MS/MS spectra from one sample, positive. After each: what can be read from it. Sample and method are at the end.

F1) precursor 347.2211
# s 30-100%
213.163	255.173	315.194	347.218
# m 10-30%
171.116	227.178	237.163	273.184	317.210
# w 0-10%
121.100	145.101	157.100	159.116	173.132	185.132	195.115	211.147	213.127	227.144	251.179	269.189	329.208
Composition C21H31O4+; not identified further. Estimated probability 0.99. RT 509 s.
Fragment ions: 121.100 C9H13+ | 145.101 C11H13+ | 157.100 C12H13+ | 159.116 C12H15+ | 171.116 C13H15+ | 173.132 C13H17+ | 185.132 C14H17+ | 211.147 C16H19+ | 213.127 C15H17O+ | 213.163 C16H21+ | 227.178 C17H23+ | 237.163 C18H21+ | 251.179 C19H23+ (C2H8O4 lost) | 255.173 C18H23O+ (C3H8O3 lost) | 269.189 C19H25O+ (C2H6O3 lost) | 273.184 C18H25O2+ (C3H6O2 lost) | 315.194 C20H27O3+ (CH4O lost) | 317.210 C20H29O3+ (CH2O lost) | 347.218 C21H31O4+ (precursor)

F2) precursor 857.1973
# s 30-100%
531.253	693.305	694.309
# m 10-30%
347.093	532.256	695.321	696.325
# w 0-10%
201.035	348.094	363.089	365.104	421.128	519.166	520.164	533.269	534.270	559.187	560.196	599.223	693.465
Unknown. RT 511 s.

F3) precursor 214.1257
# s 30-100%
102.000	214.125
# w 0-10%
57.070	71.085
C11H19NOS, seen as [M+H]+; assigned to Octhilinone, CCCCCCCCn1sccc1=O. Estimated probability 0.97. RT 496 s.
Chance of each structure for C11H19NOS [M+H]+: Octhilinone, CCCCCCCCn1sccc1=O (97%) | something else (3%)
Fragment ions: 71.085 C5H11+ | 102.000 C3H4NOS+ | 214.125 C11H20NOS+ (precursor)

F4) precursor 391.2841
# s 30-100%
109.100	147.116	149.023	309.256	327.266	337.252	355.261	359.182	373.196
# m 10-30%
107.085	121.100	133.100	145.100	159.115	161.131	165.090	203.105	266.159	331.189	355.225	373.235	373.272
Composition C24H39O4+; not identified further. Likely class: Steroids and steroid derivatives. Estimated probability 1.00. RT 486 s.
Fragment ions: 107.085 C8H11+ | 109.100 C8H13+ | 121.100 C9H13+ | 133.100 C10H13+ | 145.100 C11H13+ | 147.116 C11H15+ | 149.023 C8H5O3+ | 159.115 C12H15+ | 161.131 C12H17+ | 165.090 C10H13O2+ | 203.105 C13H15O2+ | 309.256 C23H33+ (CH6O4 lost) | 327.266 C23H35O+ (CH2O2 + H2O lost) | 337.252 C24H33O+ (3 H2O lost) | 355.261 C24H35O2+ (2 H2O lost) | 373.272 C24H37O3+ (H2O lost)

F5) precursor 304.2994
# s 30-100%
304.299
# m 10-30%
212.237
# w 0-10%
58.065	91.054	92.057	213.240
Benzododecinium, CCCCCCCCCCCC[N+](C)(C)Cc1ccccc1 or a close isomer (C21H38N, [M]+). Estimated probability 0.93. RT 529 s.
Chance of each structure for C21H38N [M]+: Benzododecinium, CCCCCCCCCCCC[N+](C)(C)Cc1ccccc1 (93%) | something else (7%)
Fragment ions: 58.065 C3H8N+ | 91.054 C7H7+ | 212.237 C14H30N+ (C7H8 lost) | 304.299 C21H38N+ (precursor)

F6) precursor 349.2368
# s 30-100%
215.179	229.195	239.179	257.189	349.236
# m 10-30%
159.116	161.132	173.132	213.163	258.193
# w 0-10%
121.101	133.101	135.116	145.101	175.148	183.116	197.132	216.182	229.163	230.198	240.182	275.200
Composition C21H33O4+; not identified further. Estimated probability 1.00. RT 491 s.
Fragment ions: 121.101 C9H13+ | 133.101 C10H13+ | 135.116 C10H15+ | 145.101 C11H13+ | 159.116 C12H15+ | 161.132 C12H17+ | 173.132 C13H17+ | 175.148 C13H19+ | 183.116 C14H15+ | 213.163 C16H21+ | 215.179 C16H23+ | 229.195 C17H25+ | 239.179 C18H23+ | 257.189 C18H25O+ (C3H8O3 lost) | 275.200 C18H27O2+ (C3H6O2 lost) | 349.236 C21H33O4+ (precursor)

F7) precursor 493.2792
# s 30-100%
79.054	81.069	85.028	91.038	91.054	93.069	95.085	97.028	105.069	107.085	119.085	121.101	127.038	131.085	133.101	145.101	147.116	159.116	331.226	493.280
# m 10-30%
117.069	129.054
Composition C27H41O8+; not identified further. Estimated probability 0.97. RT 482 s.
Fragment ions: 79.054 C6H7+ | 81.069 C6H9+ | 85.028 C4H5O2+ | 91.038 C3H7O3+ | 91.054 C7H7+ | 93.069 C7H9+ | 95.085 C7H11+ | 97.028 C5H5O2+ | 105.069 C8H9+ | 107.085 C8H11+ | 117.069 C9H9+ | 119.085 C9H11+ | 121.101 C9H13+ | 127.038 C6H7O3+ | 129.054 C6H9O3+ | 131.085 C10H11+ | 133.101 C10H13+ | 145.101 C11H13+ | 147.116 C11H15+ | 159.116 C12H15+ | 331.226 C21H31O3+ | 493.280 C27H41O8+ (precursor)

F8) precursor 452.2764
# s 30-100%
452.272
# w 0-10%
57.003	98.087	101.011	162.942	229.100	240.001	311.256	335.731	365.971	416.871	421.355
LPE 16:1, C21H42NO7P, [M+H]+; lysophosphatidylethanolamine by its class-specific fragments. RT 528 s.
Fragment ions: 162.942 C3O6P+ | 311.256 C19H35O3+ | 452.272 C21H43NO7P+ (precursor)

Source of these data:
Source given for the study: environmental samples
MS platform: LTQ Orbitrap Elite
Site: Imperial Beach
Extract: PPL solid-phase extraction
Method: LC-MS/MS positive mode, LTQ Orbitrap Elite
Material: seawater or river water
Latitude and longitude as deposited: 32.58 N, 117.13 W
Setting: surf zone
Study: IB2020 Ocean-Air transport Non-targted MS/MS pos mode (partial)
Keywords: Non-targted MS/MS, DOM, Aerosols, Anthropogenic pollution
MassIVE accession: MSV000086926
